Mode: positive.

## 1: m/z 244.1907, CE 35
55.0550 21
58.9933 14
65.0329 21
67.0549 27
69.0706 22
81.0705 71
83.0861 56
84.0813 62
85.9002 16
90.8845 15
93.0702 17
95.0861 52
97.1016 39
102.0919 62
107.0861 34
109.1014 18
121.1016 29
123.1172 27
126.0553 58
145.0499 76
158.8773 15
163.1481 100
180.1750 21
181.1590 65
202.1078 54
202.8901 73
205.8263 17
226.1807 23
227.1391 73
Main product ions: 181.1590 C12H21O+, 163.1481 C12H19+, 97.1016 C7H13+, 95.0861 C7H11+, 83.0861 C6H11+, 81.0705 C6H9+. Ion formula C13H26NO3+; adduct and structure open. Confidence 0.99. It comes off at 1.7 min.

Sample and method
Organism or sample type: Bacteroides thetaiotaomicron
Instrument: Thermo Q-Exactive HF
Preparation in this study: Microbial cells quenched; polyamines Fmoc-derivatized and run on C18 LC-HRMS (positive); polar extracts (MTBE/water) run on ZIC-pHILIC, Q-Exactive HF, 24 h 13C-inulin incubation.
Run details: method: HILIC-HRMS; strain: ATCC 29148; material: microbial cells; treatment: 13C-labelled inulin tracer; time: 24 h
Dataset: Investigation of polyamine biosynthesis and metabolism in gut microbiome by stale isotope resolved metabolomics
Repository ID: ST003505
